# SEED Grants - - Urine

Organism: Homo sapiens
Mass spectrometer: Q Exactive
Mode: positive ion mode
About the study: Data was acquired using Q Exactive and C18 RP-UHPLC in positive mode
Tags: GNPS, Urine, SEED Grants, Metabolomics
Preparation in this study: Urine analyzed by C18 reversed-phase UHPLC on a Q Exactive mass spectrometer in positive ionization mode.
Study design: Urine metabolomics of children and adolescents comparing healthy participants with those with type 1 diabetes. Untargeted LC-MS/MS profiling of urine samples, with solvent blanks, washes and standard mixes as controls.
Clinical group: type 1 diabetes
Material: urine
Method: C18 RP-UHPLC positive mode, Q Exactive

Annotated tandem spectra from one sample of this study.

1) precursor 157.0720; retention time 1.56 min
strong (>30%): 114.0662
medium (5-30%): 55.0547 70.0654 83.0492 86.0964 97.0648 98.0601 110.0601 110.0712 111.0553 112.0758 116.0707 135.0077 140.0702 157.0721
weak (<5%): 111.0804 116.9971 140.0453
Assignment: Ion formula C5H9N4O2+; adduct and structure open.
Fragment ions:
m/z 157.0721 C5H9N4O2+ (precursor)
m/z 140.0453 C5H6N3O2+ (loss of NH3)
m/z 114.0662 C4H8N3O+ (loss of HNCO)
m/z 70.0654 C4H8N+ (loss of CHN3O2)

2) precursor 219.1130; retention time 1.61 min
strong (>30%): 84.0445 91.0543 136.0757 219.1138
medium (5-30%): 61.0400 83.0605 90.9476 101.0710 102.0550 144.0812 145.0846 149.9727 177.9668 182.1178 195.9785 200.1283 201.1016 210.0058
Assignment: Likely formula C12H14N2O2 ([M+H]+, ion C12H15N2O2+).
Fragment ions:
m/z 219.1138 C12H15N2O2+ (precursor)
m/z 201.1016 C12H13N2O+ (loss of H2O)
m/z 144.0812 C10H10N+ (loss of C2H5NO2)
m/z 136.0757 C8H10NO+ (loss of C4H5NO)
m/z 102.0550 C4H8NO2+ (loss of C8H7N)
m/z 101.0710 C4H9N2O+ (loss of C8H6O)
m/z 91.0543 C7H7+ (loss of C5H8N2O2)
m/z 84.0445 C4H6NO+ (loss of C8H9NO)
m/z 83.0605 C4H7N2+ (loss of C8H8O2)

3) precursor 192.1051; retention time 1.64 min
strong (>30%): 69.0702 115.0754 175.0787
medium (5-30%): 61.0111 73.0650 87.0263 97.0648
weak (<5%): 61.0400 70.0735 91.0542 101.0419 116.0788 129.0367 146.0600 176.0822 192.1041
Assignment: Ion formula C8H18NO2S+; adduct and structure open.
Fragment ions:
m/z 192.1041 C8H18NO2S+ (precursor)
m/z 175.0787 C8H15O2S+ (loss of NH3)
m/z 115.0754 C6H11O2+ (loss of C2H7NS)
m/z 97.0648 C6H9O+ (loss of C2H9NOS)
m/z 87.0263 C4H7S+ (loss of C4H11NO2)
m/z 73.0650 C4H9O+ (loss of C4H9NOS)
m/z 69.0702 C5H9+ (loss of C3H9NO2S)
m/z 61.0111 C2H5S+ (loss of C6H13NO2)

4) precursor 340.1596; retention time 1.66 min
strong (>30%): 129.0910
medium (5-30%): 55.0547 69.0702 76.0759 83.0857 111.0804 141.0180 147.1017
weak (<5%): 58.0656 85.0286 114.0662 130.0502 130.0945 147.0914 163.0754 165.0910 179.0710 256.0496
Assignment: Ion formula C13H26NO9+; adduct and structure open.
Fragment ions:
m/z 147.1017 C7H15O3+ (loss of C6H11NO6)
m/z 141.0180 C6H5O4+ (loss of C7H21NO5)
m/z 129.0910 C7H13O2+
m/z 111.0804 C7H11O+
m/z 85.0286 C4H5O2+
m/z 83.0857 C6H11+
m/z 69.0702 C5H9+
m/z 55.0547 C4H7+

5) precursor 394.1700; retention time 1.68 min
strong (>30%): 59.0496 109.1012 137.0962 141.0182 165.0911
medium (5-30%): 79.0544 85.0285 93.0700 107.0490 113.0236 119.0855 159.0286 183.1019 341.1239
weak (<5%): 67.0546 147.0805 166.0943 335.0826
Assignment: Likely formula C16H24O10 ([M+NH4]+, ion C16H28NO10+).
Fragment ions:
m/z 341.1239 C16H21O8+ (loss of 2 H2O + NH3)
m/z 183.1019 C10H15O3+
m/z 165.0911 C10H13O2+
m/z 159.0286 C6H7O5+
m/z 147.0805 C10H11O+
m/z 141.0182 C6H5O4+
m/z 137.0962 C9H13O+
m/z 119.0855 C9H11+
m/z 113.0236 C5H5O3+
m/z 109.1012 C8H13+
m/z 107.0490 C7H7O+
m/z 93.0700 C7H9+
m/z 85.0285 C4H5O2+
m/z 79.0544 C6H7+
m/z 59.0496 C3H7O+

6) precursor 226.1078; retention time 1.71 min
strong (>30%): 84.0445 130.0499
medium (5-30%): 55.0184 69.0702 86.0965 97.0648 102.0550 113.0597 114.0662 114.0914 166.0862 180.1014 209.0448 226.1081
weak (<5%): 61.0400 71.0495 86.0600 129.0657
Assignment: Ion formula C11H16NO4+; adduct and structure open. Likely class: Carboxylic acids and derivatives.
Fragment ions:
m/z 226.1081 C11H16NO4+ (precursor)
m/z 180.1014 C10H14NO2+ (loss of CH2O2)
m/z 166.0862 C9H12NO2+ (loss of C2H4O2)
m/z 130.0499 C5H8NO3+ (loss of C6H8O)
m/z 114.0914 C6H12NO+ (loss of C5H4O3)
m/z 113.0597 C6H9O2+ (loss of C5H7NO2)
m/z 102.0550 C4H8NO2+ (loss of C7H8O2)
m/z 97.0648 C6H9O+ (loss of C5H7NO3)
m/z 86.0965 C5H12N+ (loss of C6H4O4)
m/z 86.0600 C4H8NO+ (loss of C7H8O3)
m/z 84.0445 C4H6NO+ (loss of C7H10O3)
m/z 71.0495 C4H7O+ (loss of C7H9NO3)
m/z 69.0702 C5H9+ (loss of C6H7NO4)
m/z 55.0184 C3H3O+ (loss of C8H13NO3)

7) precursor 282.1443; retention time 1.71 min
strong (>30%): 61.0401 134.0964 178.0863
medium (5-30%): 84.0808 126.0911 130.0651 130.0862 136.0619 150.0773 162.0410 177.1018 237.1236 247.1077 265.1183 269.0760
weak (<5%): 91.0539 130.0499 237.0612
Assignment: Likely formula C13H16N2O4 ([M+NH4]+, ion C13H20N3O4+).
Fragment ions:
m/z 265.1183 C13H17N2O4+ (loss of NH3)
m/z 247.1077 C13H15N2O3+ (loss of H2O + NH3)
m/z 237.1236 C12H17N2O3+ (loss of CH3NO)
m/z 178.0863 C10H12NO2+ (loss of C3H8N2O2)
m/z 177.1018 C10H13N2O+ (loss of C3H7NO3)
m/z 134.0964 C9H12N+ (loss of C4H8N2O4)
m/z 130.0862 C6H12NO2+ (loss of C7H8N2O2)
m/z 130.0651 C9H8N+ (loss of C4H12N2O4)
m/z 126.0911 C7H12NO+ (loss of C6H8N2O3)
m/z 84.0808 C5H10N+ (loss of C8H10N2O4)

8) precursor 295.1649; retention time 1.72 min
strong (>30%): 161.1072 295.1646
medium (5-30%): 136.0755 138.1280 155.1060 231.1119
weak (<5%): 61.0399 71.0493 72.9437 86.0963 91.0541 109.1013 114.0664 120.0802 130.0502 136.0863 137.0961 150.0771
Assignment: Ion formula C15H23N2O4+; adduct and structure open.
Fragment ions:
m/z 295.1646 C15H23N2O4+ (precursor)
m/z 231.1119 C13H15N2O2+ (loss of C2H8O2)
m/z 161.1072 C10H13N2+ (loss of C5H10O4)
m/z 155.1060 C9H15O2+ (loss of C6H8N2O2)
m/z 138.1280 C9H16N+ (loss of C6H7NO4)
m/z 137.0961 C9H13O+ (loss of C6H10N2O3)
m/z 136.0755 C8H10NO+ (loss of C7H13NO3)
m/z 130.0502 C5H8NO3+ (loss of C10H15NO)
m/z 120.0802 C8H10N+ (loss of C7H13NO4)
m/z 109.1013 C8H13+ (loss of C7H10N2O4)
m/z 91.0541 C7H7+
m/z 86.0963 C5H12N+
m/z 71.0493 C4H7O+

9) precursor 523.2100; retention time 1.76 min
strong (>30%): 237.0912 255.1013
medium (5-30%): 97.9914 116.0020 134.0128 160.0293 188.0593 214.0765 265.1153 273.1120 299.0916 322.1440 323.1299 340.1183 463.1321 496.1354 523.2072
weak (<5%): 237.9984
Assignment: Unassigned.

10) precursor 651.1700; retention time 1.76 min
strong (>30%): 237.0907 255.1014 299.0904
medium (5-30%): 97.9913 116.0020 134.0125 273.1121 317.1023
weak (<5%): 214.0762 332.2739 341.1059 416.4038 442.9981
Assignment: Unassigned.

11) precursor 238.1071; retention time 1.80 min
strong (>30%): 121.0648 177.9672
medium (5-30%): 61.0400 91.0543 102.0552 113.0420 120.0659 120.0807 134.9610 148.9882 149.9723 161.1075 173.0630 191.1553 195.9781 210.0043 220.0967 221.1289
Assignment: Likely formula C12H15NO4 ([M+H]+, ion C12H16NO4+).
Possible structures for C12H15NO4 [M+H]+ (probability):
phenylacetylthreonine, CC(O)C(NC(=O)Cc1ccccc1)C(=O)O: 0.19
something else: 0.81
Fragment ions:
m/z 220.0967 C12H14NO3+ (loss of H2O)
m/z 121.0648 C8H9O+ (loss of C4H7NO3)
m/z 120.0807 C8H10N+ (loss of C4H6O4)
m/z 120.0659 C4H10NO3+ (loss of C8H6O)
m/z 102.0552 C4H8NO2+ (loss of C8H8O2)
m/z 91.0543 C7H7+ (loss of C5H9NO4)

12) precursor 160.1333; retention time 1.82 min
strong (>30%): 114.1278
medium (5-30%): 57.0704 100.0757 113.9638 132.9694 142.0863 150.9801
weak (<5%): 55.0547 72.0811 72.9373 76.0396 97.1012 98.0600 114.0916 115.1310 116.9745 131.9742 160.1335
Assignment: Ion formula C8H18NO2+; adduct and structure open. Likely class: Carboxylic acids and derivatives.
Fragment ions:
m/z 160.1335 C8H18NO2+ (precursor)
m/z 114.1278 C7H16N+ (loss of CH2O2)
m/z 100.0757 C5H10NO+ (loss of C3H8O)
m/z 98.0600 C5H8NO+ (loss of C3H10O)
m/z 76.0396 C2H6NO2+ (loss of C6H12)
m/z 72.0811 C4H10N+ (loss of C4H8O2)
m/z 57.0704 C4H9+ (loss of C4H9NO2)
